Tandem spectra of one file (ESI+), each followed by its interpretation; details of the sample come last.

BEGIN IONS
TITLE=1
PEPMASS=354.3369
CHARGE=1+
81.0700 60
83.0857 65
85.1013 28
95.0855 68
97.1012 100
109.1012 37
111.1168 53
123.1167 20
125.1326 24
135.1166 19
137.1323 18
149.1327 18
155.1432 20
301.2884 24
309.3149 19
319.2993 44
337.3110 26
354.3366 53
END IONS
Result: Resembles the [M+H]+ spectrum of a known compound (NCCCCCCCCCCCCCCCC(=O)C1CCCCC1, m/z 338.3417); the precursor differs by +O. 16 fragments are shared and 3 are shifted. Formula C22H43NO2, [M+H]+. Treat the relationship as a lead only. Retention time: 672 s.
Peaks:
  354.3366 = precursor
  337.3110 = C22H41O2+ (NH3 lost)
  319.2993 = C22H39O+ (H2O + NH3 lost)
  149.1327 = C11H17+
  135.1166 = C10H15+
  125.1326 = C9H17+
  123.1167 = C9H15+
  111.1168 = C8H15+
  109.1012 = C8H13+
  97.1012 = C7H13+
  95.0855 = C7H11+
  85.1013 = C6H13+
  83.0857 = C6H11+
  81.0700 = C6H9+

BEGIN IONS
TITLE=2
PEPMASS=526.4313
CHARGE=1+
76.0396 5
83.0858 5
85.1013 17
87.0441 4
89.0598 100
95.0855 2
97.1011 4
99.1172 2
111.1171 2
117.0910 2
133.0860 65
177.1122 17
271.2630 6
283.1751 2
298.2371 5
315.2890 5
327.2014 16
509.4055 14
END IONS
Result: C27H60NO8+; most likely C27H56O8 as [M+NH4]+. No structure assigned. Likely class: Organooxygen compounds. Confidence 0.96. Retention time: 666 s.
Peaks:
  509.4055 = C27H57O8+ (NH3 lost)
  327.2014 = C14H31O8+
  271.2630 = C17H35O2+
  97.1011 = C7H13+
  87.0441 = C4H7O2+
  85.1013 = C6H13+
  83.0858 = C6H11+
Structure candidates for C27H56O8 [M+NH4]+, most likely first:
  CCCCCCCCCCCCCOCCOCCOCCOCCOCCOCCOCCO (19%)
  CCCCCCCCCCCC(C)OCCOCCOCCOCCOCCOCCOCCO (in silico) (10%)
  other (71%)

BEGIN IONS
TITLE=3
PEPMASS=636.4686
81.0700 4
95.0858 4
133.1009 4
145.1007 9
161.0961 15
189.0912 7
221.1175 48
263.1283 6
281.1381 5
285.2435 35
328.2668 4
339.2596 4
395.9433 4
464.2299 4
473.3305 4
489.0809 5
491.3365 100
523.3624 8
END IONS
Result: Not annotated. Retention time: 716 s.

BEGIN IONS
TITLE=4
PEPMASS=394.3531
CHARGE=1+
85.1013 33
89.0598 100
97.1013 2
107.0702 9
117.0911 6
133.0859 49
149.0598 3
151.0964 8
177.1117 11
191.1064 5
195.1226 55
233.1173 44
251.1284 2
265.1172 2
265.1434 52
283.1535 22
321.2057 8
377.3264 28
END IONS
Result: C21H48NO5+; most likely C21H44O5 as [M+NH4]+. No structure assigned. Likely class: Organooxygen compounds. Confidence 0.98. Retention time: 666 s.
Peaks:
  377.3264 = C21H45O5+ (NH3 lost)
  195.1226 = C8H19O5+
  151.0964 = C6H15O4+
  117.0911 = C6H13O2+
  107.0702 = C4H11O3+
  85.1013 = C6H13+
Structure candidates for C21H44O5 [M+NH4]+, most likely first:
  2-[2-[2-(2-tridecoxyethoxy)ethoxy]ethoxy]ethanol, CCCCCCCCCCCCCOCCOCCOCCOCCO (25%)
  2-[2-[2-[2-(11-methyldodecoxy)ethoxy]ethoxy]ethoxy]ethanol, CC(C)CCCCCCCCCCOCCOCCOCCOCCO (3%)
  other (72%)

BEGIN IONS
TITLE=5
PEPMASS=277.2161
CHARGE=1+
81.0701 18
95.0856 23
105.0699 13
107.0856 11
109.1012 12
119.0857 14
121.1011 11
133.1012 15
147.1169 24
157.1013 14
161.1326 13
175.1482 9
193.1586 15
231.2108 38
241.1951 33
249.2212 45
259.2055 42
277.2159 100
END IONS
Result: Composition C18H29O2+; not identified further. Confidence 1.00. Retention time: 649 s.
Peaks:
  277.2159 = precursor
  259.2055 = C18H27O+ (H2O lost)
  249.2212 = C17H29O+ (CO lost)
  241.1951 = C18H25+ (2 H2O lost)
  231.2108 = C17H27+ (CH2O2 lost)
  193.1586 = C13H21O+ (C5H8O lost)
  175.1482 = C13H19+
  161.1326 = C12H17+
  147.1169 = C11H15+
  133.1012 = C10H13+
  121.1011 = C9H13+
  119.0857 = C9H11+
  109.1012 = C8H13+
  107.0856 = C8H11+
  105.0699 = C8H9+
  95.0856 = C7H11+
  81.0701 = C6H9+

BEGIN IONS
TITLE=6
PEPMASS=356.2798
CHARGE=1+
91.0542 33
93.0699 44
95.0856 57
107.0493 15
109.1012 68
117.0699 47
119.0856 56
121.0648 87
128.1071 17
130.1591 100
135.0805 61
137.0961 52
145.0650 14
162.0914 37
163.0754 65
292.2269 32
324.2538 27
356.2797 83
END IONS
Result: Composition C20H38NO4+; not identified further. Confidence 0.97. Retention time: 650 s.
Peaks:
  356.2797 = precursor
  324.2538 = C19H34NO3+ (CH4O lost)
  292.2269 = C18H30NO2+ (C2H8O2 lost)
  163.0754 = C10H11O2+
  162.0914 = C10H12NO+
  145.0650 = C10H9O+
  137.0961 = C9H13O+
  135.0805 = C9H11O+
  130.1591 = C8H20N+
  128.1071 = C7H14NO+
  121.0648 = C8H9O+
  119.0856 = C9H11+
  117.0699 = C9H9+
  109.1012 = C8H13+
  107.0493 = C7H7O+
  95.0856 = C7H11+
  93.0699 = C7H9+
  91.0542 = C7H7+

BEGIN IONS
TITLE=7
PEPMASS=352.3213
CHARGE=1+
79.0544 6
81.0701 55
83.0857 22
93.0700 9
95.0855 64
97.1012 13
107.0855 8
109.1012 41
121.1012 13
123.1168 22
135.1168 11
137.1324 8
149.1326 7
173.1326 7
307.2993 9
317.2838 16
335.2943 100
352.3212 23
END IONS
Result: Composition C22H42NO2+; not identified further. Confidence 1.00. Retention time: 661 s.
Peaks:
  352.3212 = precursor
  335.2943 = C22H39O2+ (NH3 lost)
  317.2838 = C22H37O+ (H2O + NH3 lost)
  307.2993 = C21H39O+ (CH3NO lost)
  173.1326 = C13H17+
  149.1326 = C11H17+
  137.1324 = C10H17+
  135.1168 = C10H15+
  123.1168 = C9H15+
  121.1012 = C9H13+
  109.1012 = C8H13+
  107.0855 = C8H11+
  97.1012 = C7H13+
  95.0855 = C7H11+
  93.0700 = C7H9+
  83.0857 = C6H11+
  81.0701 = C6H9+
  79.0544 = C6H7+

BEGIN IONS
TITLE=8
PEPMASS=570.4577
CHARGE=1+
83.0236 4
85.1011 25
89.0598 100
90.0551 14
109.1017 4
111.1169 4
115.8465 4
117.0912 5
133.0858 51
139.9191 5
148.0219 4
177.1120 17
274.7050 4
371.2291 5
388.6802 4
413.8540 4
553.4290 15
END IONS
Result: C29H64NO9+; most likely C29H60O9 as [M+NH4]+. No structure assigned. Likely class: Organooxygen compounds. Confidence 0.95. Retention time: 665 s.
Peaks:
  553.4290 = C29H61O9+ (NH3 lost)
  371.2291 = C16H35O9+
  177.1120 = C8H17O4+
  133.0858 = C6H13O3+
  117.0912 = C6H13O2+
  111.1169 = C8H15+
  89.0598 = C4H9O2+
  85.1011 = C6H13+
Structure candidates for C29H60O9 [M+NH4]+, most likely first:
  CCCCCCCCCCCCCOCCOCCOCCOCCOCCOCCOCCOCCO (30%)
  CC(C)CCCCCCCCCCOCCOCCOCCOCCOCCOCCOCCOCCO (7%)
  other (63%)

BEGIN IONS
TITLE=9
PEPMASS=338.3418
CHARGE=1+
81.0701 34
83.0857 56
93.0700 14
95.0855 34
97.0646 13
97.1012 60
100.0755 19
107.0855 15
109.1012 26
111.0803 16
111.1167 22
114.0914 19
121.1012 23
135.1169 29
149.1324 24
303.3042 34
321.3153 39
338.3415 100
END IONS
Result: Composition C22H44NO+; not identified further. Likely class: Fatty Acyls. Confidence 1.00. Retention time: 669 s.
Peaks:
  338.3415 = precursor
  321.3153 = C22H41O+ (NH3 lost)
  303.3042 = C22H39+ (H2O + NH3 lost)
  149.1324 = C11H17+
  135.1169 = C10H15+
  121.1012 = C9H13+
  114.0914 = C6H12NO+
  111.1167 = C8H15+
  111.0803 = C7H11O+
  109.1012 = C8H13+
  107.0855 = C8H11+
  100.0755 = C5H10NO+
  97.1012 = C7H13+
  97.0646 = C6H9O+
  95.0855 = C7H11+
  93.0700 = C7H9+
  83.0857 = C6H11+
  81.0701 = C6H9+

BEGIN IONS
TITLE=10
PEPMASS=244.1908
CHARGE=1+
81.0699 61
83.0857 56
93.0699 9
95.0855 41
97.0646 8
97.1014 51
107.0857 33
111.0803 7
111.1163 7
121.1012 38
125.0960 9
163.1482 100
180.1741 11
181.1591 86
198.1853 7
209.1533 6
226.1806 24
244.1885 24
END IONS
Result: Composition C13H26NO3+; not identified further. Confidence 1.00. Retention time: 684 s.
Peaks:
  244.1885 = precursor
  226.1806 = C13H24NO2+ (H2O lost)
  209.1533 = C13H21O2+ (H2O + NH3 lost)
  198.1853 = C12H24NO+ (CH2O2 lost)
  181.1591 = C12H21O+ (CH5NO2 lost)
  180.1741 = C12H22N+ (CH2O2 + H2O lost)
  163.1482 = C12H19+ (CH7NO3 lost)
  125.0960 = C8H13O+
  121.1012 = C9H13+
  111.1163 = C8H15+
  111.0803 = C7H11O+
  107.0857 = C8H11+
  97.1014 = C7H13+
  97.0646 = C6H9O+
  95.0855 = C7H11+
  93.0699 = C7H9+
  83.0857 = C6H11+
  81.0699 = C6H9+

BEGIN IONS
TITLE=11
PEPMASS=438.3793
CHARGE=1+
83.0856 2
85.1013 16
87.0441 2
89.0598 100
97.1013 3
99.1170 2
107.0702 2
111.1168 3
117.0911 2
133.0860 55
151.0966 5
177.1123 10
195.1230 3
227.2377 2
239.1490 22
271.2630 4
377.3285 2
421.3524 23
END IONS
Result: C23H52NO6+; most likely C23H48O6 as [M+NH4]+. No structure assigned. Likely class: Organooxygen compounds. Confidence 0.99. Retention time: 667 s.
Peaks:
  421.3524 = C23H49O6+ (NH3 lost)
  239.1490 = C10H23O6+
  151.0966 = C6H15O4+
  85.1013 = C6H13+
Structure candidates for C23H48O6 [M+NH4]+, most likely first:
  2-[2-[2-[2-(2-tridecoxyethoxy)ethoxy]ethoxy]ethoxy]ethanol, CCCCCCCCCCCCCOCCOCCOCCOCCOCCO (30%)
  other (70%)

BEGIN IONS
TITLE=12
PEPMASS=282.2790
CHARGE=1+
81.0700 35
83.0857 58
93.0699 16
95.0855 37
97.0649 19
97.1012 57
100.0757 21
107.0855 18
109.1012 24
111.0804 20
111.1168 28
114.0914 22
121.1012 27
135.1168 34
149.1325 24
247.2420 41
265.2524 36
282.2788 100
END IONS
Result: Composition C18H36NO+; not identified further. Likely class: Fatty Acyls. Possibly formed in the source. Confidence 1.00. Retention time: 673 s.
Peaks:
  282.2788 = precursor
  265.2524 = C18H33O+ (NH3 lost)
  247.2420 = C18H31+ (H2O + NH3 lost)
  149.1325 = C11H17+
  135.1168 = C10H15+
  121.1012 = C9H13+
  114.0914 = C6H12NO+
  111.1168 = C8H15+
  111.0804 = C7H11O+
  109.1012 = C8H13+
  107.0855 = C8H11+
  100.0757 = C5H10NO+
  97.1012 = C7H13+
  97.0649 = C6H9O+
  95.0855 = C7H11+
  93.0699 = C7H9+
  83.0857 = C6H11+
  81.0700 = C6H9+

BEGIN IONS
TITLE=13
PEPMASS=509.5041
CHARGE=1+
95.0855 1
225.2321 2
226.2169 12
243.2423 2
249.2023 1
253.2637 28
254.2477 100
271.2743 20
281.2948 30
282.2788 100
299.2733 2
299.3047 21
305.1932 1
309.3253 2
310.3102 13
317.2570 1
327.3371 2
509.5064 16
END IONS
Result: C32H65N2O2+; most likely C32H64N2O2 as [M+H]+. No structure assigned. Likely class: Fatty Acyls. Confidence 0.94. Retention time: 721 s.
Peaks:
  509.5064 = precursor
  310.3102 = C20H40NO+
  299.3047 = C18H39N2O+
  282.2788 = C18H36NO+
  281.2948 = C18H37N2+
  271.2743 = C16H35N2O+
  254.2477 = C16H32NO+
  253.2637 = C16H33N2+
  226.2169 = C14H28NO+
Structure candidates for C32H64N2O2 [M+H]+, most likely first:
  N-[2-(tetradecanoylamino)ethyl]hexadecanamide, CCCCCCCCCCCCCCCC(=O)NCCNC(=O)CCCCCCCCCCCCC (50%)
  other (50%)

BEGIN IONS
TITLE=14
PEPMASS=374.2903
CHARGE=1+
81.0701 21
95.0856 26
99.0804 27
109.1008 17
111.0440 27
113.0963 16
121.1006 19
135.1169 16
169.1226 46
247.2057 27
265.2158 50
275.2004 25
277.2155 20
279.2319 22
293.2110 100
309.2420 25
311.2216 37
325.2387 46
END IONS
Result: C20H40NO5+; most likely C20H36O5 as [M+NH4]+. No structure assigned. Confidence 0.94. Retention time: 648 s.
Peaks:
  325.2387 = C19H33O4+ (CH7NO lost)
  311.2216 = C18H31O4+ (C2H9NO lost)
  309.2420 = C19H33O3+ (CH7NO2 lost)
  293.2110 = C18H29O3+ (C2H11NO2 lost)
  279.2319 = C18H31O2+ (C2H9NO3 lost)
  277.2155 = C18H29O2+ (C2H11NO3 lost)
  275.2004 = C18H27O2+ (C2H13NO3 lost)
  265.2158 = C17H29O2+
  247.2057 = C17H27O+
  169.1226 = C10H17O2+
  135.1169 = C10H15+
  121.1006 = C9H13+
  113.0963 = C7H13O+
  111.0440 = C6H7O2+
  109.1008 = C8H13+
  99.0804 = C6H11O+
  95.0856 = C7H11+
  81.0701 = C6H9+

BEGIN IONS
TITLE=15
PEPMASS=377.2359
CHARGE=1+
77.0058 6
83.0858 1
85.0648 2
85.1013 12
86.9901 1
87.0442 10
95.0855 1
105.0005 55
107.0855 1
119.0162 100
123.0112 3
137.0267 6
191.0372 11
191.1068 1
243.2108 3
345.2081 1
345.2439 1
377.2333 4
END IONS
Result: C19H37O5S+; most likely C19H36O5S as [M+H]+. No structure assigned. Likely class: Carboxylic acids and derivatives. Confidence 0.92. Retention time: 648 s.
Peaks:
  377.2333 = precursor
  191.0372 = C7H11O4S+
  137.0267 = C4H9O3S+
  119.0162 = C4H7O2S+
  105.0005 = C3H5O2S+
  87.0442 = C4H7O2+
  85.1013 = C6H13+
  77.0058 = C2H5OS+

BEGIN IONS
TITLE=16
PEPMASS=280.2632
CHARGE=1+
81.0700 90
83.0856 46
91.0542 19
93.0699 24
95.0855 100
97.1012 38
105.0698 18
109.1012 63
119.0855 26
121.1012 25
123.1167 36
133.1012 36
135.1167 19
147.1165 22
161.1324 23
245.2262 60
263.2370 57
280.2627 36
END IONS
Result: Composition C18H34NO+; not identified further. Likely class: Fatty Acyls. Confidence 0.99. Retention time: 676 s.
Peaks:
  280.2627 = precursor
  263.2370 = C18H31O+ (NH3 lost)
  245.2262 = C18H29+ (H2O + NH3 lost)
  147.1165 = C11H15+
  135.1167 = C10H15+
  133.1012 = C10H13+
  123.1167 = C9H15+
  121.1012 = C9H13+
  119.0855 = C9H11+
  109.1012 = C8H13+
  105.0698 = C8H9+
  97.1012 = C7H13+
  95.0855 = C7H11+
  93.0699 = C7H9+
  91.0542 = C7H7+
  83.0856 = C6H11+
  81.0700 = C6H9+

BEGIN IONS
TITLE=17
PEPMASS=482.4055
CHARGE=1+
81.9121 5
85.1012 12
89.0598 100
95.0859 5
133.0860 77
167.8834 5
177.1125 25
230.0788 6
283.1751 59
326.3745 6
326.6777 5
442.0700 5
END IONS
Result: C25H56NO7+; most likely C25H52O7 as [M+NH4]+. No structure assigned. Likely class: Organooxygen compounds. Confidence 0.92. Retention time: 664 s.
Peaks:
  283.1751 = C12H27O7+
  95.0859 = C7H11+
  85.1012 = C6H13+
Structure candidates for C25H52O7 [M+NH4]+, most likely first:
  CCCCCCCCCCCCCOCCOCCOCCOCCOCCOCCO (28%)
  CCCCCCCCCCCC(C)OCCOCCOCCOCCOCCOCCO (in silico) (6%)
  other (66%)

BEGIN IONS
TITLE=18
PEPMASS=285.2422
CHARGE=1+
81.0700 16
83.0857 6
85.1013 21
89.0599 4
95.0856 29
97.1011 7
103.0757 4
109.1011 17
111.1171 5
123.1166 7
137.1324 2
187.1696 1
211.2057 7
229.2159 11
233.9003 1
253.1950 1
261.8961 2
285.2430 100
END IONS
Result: Composition C17H33O3+; not identified further. Confidence 1.00. Retention time: 678 s.
Peaks:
  285.2430 = precursor
  229.2159 = C14H29O2+ (C3H4O lost)
  211.2057 = C14H27O+ (C3H6O2 lost)
  187.1696 = C11H23O2+ (C6H10O lost)
  137.1324 = C10H17+
  123.1166 = C9H15+
  111.1171 = C8H15+
  109.1011 = C8H13+
  103.0757 = C5H11O2+
  97.1011 = C7H13+
  95.0856 = C7H11+
  85.1013 = C6H13+
  83.0857 = C6H11+
  81.0700 = C6H9+

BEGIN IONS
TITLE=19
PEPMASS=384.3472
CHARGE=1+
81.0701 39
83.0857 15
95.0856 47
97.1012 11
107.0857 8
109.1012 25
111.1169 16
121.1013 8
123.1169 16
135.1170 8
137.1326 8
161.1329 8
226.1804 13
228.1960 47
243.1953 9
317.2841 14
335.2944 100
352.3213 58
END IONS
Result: C23H46NO3+; most likely C23H45NO3 as [M+H]+. No structure assigned. Confidence 0.75. Retention time: 655 s.
Peaks:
  352.3213 = C22H42NO2+ (CH4O lost)
  335.2944 = C22H39O2+ (CH7NO lost)
  317.2841 = C22H37O+ (CH9NO2 lost)
  243.1953 = C14H27O3+
  228.1960 = C13H26NO2+
  226.1804 = C13H24NO2+
  161.1329 = C12H17+
  137.1326 = C10H17+
  135.1170 = C10H15+
  123.1169 = C9H15+
  121.1013 = C9H13+
  111.1169 = C8H15+
  109.1012 = C8H13+
  107.0857 = C8H11+
  97.1012 = C7H13+
  95.0856 = C7H11+
  83.0857 = C6H11+
  81.0701 = C6H9+

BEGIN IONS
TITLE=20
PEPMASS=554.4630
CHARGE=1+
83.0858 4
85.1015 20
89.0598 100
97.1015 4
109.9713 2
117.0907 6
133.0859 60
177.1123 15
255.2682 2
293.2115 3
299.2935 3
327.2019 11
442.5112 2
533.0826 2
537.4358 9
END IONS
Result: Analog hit: Polidocanol | CCCCCCCCCCCCOCCOCCOCCOCCOCCOCCOCCOCCOCCO | [M+NH4]+ | delta -46.0055 | -CH2O2. 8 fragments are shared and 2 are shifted. So [M+NH4]+ of C29H60O8. The formula is firmer than the structure. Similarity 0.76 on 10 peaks. Retention time: 694 s.
Peaks:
  537.4358 = C29H61O8+ (NH3 lost)
  327.2019 = C14H31O8+
  255.2682 = C17H35O+
  117.0907 = C6H13O2+
  97.1015 = C7H13+
  85.1015 = C6H13+
  83.0858 = C6H11+

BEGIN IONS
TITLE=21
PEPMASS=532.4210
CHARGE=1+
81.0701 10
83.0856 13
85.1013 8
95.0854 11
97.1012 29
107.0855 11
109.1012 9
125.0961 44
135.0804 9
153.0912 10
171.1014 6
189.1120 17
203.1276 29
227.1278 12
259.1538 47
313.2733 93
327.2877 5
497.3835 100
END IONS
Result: C29H58NO7+; most likely C29H54O7 as [M+NH4]+. No structure assigned. Likely class: Glycerolipids. Confidence 1.00. Retention time: 715 s.
Peaks:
  497.3835 = C29H53O6+ (H2O + NH3 lost)
  313.2733 = C19H37O3+
  259.1538 = C13H23O5+
  227.1278 = C12H19O4+
  203.1276 = C10H19O4+
  189.1120 = C9H17O4+
  171.1014 = C9H15O3+
  153.0912 = C9H13O2+
  135.0804 = C9H11O+
  125.0961 = C8H13O+
  109.1012 = C8H13+
  107.0855 = C8H11+
  97.1012 = C7H13+
  95.0854 = C7H11+
  85.1013 = C6H13+
  83.0856 = C6H11+
  81.0701 = C6H9+
Structure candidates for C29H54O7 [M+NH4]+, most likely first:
  CCCCCCCCCCCCCCCC(=O)OCC(CO)OC(=O)CCCCCCCC(=O)OC (in silico) (5%)
  CCCCCCCCCCCCCCCC(=O)OC(CO)COC(=O)CCCCCCCC(=O)OC (in silico) (5%)
  other (90%)

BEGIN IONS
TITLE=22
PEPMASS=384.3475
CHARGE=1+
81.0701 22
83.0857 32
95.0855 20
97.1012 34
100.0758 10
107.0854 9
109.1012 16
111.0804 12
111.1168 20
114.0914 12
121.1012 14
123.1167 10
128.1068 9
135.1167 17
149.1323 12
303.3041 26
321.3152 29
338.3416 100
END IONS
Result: C23H46NO3+; most likely C23H45NO3 as [M+H]+. No structure assigned. Confidence 0.98. Retention time: 688 s.
Peaks:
  338.3416 = C22H44NO+ (CH2O2 lost)
  321.3152 = C22H41O+ (CH5NO2 lost)
  303.3041 = C22H39+ (CH7NO3 lost)
  149.1323 = C11H17+
  135.1167 = C10H15+
  128.1068 = C7H14NO+
  123.1167 = C9H15+
  121.1012 = C9H13+
  114.0914 = C6H12NO+
  111.1168 = C8H15+
  111.0804 = C7H11O+
  109.1012 = C8H13+
  107.0854 = C8H11+
  100.0758 = C5H10NO+
  97.1012 = C7H13+
  95.0855 = C7H11+
  83.0857 = C6H11+
  81.0701 = C6H9+
Structure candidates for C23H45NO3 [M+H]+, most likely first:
  23-amino-23-oxotricosanoic acid, NC(=O)CCCCCCCCCCCCCCCCCCCCCC(=O)O (14%)
  other (86%)

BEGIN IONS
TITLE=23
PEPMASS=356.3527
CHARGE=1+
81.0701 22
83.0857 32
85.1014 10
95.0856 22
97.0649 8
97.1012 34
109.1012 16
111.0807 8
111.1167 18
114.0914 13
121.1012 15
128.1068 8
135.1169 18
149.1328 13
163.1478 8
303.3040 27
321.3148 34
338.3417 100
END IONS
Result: Composition C22H46NO2+; not identified further. Likely class: Fatty Acyls. Confidence 1.00. Retention time: 670 s.
Peaks:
  338.3417 = C22H44NO+ (H2O lost)
  321.3148 = C22H41O+ (H2O + NH3 lost)
  303.3040 = C22H39+ (2 H2O + NH3 lost)
  163.1478 = C12H19+
  149.1328 = C11H17+
  135.1169 = C10H15+
  128.1068 = C7H14NO+
  121.1012 = C9H13+
  114.0914 = C6H12NO+
  111.1167 = C8H15+
  111.0807 = C7H11O+
  109.1012 = C8H13+
  97.1012 = C7H13+
  97.0649 = C6H9O+
  95.0856 = C7H11+
  85.1014 = C6H13+
  83.0857 = C6H11+
  81.0701 = C6H9+

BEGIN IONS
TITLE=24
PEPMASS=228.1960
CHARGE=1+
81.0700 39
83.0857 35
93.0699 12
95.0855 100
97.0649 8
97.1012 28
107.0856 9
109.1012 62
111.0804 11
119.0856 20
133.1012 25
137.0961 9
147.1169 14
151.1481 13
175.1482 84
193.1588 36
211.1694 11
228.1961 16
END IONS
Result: Composition C13H26NO2+; not identified further. Likely class: Fatty Acyls. Confidence 1.00. Retention time: 683 s.
Peaks:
  228.1961 = precursor
  211.1694 = C13H23O2+ (NH3 lost)
  193.1588 = C13H21O+ (H2O + NH3 lost)
  175.1482 = C13H19+ (2 H2O + NH3 lost)
  151.1481 = C11H19+ (C2H7NO2 lost)
  147.1169 = C11H15+ (C2H11NO2 lost)
  133.1012 = C10H13+ (C3H13NO2 lost)
  119.0856 = C9H11+
  111.0804 = C7H11O+
  109.1012 = C8H13+
  107.0856 = C8H11+
  97.1012 = C7H13+
  97.0649 = C6H9O+
  95.0855 = C7H11+
  93.0699 = C7H9+
  83.0857 = C6H11+
  81.0700 = C6H9+

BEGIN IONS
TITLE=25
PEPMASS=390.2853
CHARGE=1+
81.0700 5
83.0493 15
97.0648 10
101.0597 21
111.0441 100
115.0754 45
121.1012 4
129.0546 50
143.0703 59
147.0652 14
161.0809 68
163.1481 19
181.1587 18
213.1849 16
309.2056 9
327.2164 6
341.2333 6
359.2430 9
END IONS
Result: C20H40NO6+; most likely C20H36O6 as [M+NH4]+. No structure assigned. Likely class: Fatty Acyls. Confidence 1.00. Retention time: 647 s.
Peaks:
  359.2430 = C19H35O6+ (CH5N lost)
  341.2333 = C19H33O5+ (CH7NO lost)
  327.2164 = C18H31O5+ (C2H9NO lost)
  309.2056 = C18H29O4+ (C2H11NO2 lost)
  213.1849 = C13H25O2+
  181.1587 = C12H21O+
  163.1481 = C12H19+
  161.0809 = C7H13O4+
  147.0652 = C6H11O4+
  143.0703 = C7H11O3+
  129.0546 = C6H9O3+
  121.1012 = C9H13+
  115.0754 = C6H11O2+
  111.0441 = C6H7O2+
  101.0597 = C5H9O2+
  97.0648 = C6H9O+
  83.0493 = C5H7O+
  81.0700 = C6H9+

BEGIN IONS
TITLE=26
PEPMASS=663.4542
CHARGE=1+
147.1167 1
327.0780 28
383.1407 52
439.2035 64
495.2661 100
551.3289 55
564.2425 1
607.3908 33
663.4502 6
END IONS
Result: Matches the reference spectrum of Tris(2,4-di-tert-butylphenyl)phosphate. Formula C42H63O4P, ion [M+H]+, structure CC(C)(C)c1ccc(OP(=O)(Oc2ccc(C(C)(C)C)cc2C(C)(C)C)Oc2ccc(C(C)(C)C)cc2C(C)(C)C)c(C(C)(C)C)c1. Belongs to Organic acids and derivatives / Organic phosphoric acids and derivatives. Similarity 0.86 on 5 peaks. Retention time: 667 s.
Peaks:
  663.4502 = precursor
  607.3908 = C38H56O4P+ (C4H8 lost)
  551.3289 = C34H48O4P+
  495.2661 = C30H40O4P+
  439.2035 = C26H32O4P+
  383.1407 = C22H24O4P+

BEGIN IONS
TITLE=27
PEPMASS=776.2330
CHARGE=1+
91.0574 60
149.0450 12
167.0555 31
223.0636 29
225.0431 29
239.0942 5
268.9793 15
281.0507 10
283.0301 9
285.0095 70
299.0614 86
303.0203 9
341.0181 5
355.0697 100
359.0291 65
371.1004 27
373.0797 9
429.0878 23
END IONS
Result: Unknown. Retention time: 705 s.

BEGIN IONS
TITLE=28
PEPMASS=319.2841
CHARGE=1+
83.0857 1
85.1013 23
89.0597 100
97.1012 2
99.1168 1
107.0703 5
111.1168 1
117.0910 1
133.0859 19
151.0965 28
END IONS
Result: Formula C18H38O4, ion [M+H]+. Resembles Triethylene Glycol Monododecyl Ether (CCCCCCCCCCCCOCCOCCOCCO) but not peak for peak; possibly an isomer. Chain isomers are possible. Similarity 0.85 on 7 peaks. Retention time: 654 s.
Peaks:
  151.0965 = C6H15O4+
  107.0703 = C4H11O3+
  99.1168 = C7H15+
  97.1012 = C7H13+
  85.1013 = C6H13+

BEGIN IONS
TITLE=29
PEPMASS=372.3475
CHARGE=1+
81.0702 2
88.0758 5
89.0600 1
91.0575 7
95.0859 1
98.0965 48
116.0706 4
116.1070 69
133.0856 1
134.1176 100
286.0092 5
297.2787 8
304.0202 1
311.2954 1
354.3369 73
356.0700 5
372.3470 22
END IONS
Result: C22H46NO3+; most likely C22H45NO3 as [M+H]+. No structure assigned. Likely class: Fatty Acyls. Confidence 0.99. Retention time: 672 s.
Peaks:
  372.3470 = precursor
  354.3369 = C22H44NO2+ (H2O lost)
  297.2787 = C19H37O2+ (C3H9NO lost)
  134.1176 = C6H16NO2+
  116.1070 = C6H14NO+
  98.0965 = C6H12N+
  88.0758 = C4H10NO+
Structure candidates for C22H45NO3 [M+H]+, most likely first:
  N,N-bis(2-hydroxypropyl)hexadecanamide, CCCCCCCCCCCCCCCC(=O)N(CC(C)O)CC(C)O (47%)
  other (53%)

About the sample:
Source given for the study: environmental samples
Instrument: Q Exactive
Study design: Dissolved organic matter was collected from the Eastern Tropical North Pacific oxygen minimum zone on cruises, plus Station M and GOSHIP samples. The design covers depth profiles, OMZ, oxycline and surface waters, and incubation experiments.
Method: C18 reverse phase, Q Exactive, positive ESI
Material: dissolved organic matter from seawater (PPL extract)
Extract: solid phase extraction (PPL), methanol
Data set: Lab ETNP 2017 and 2018
Keywords: DOM, marine metabolomes
Accession: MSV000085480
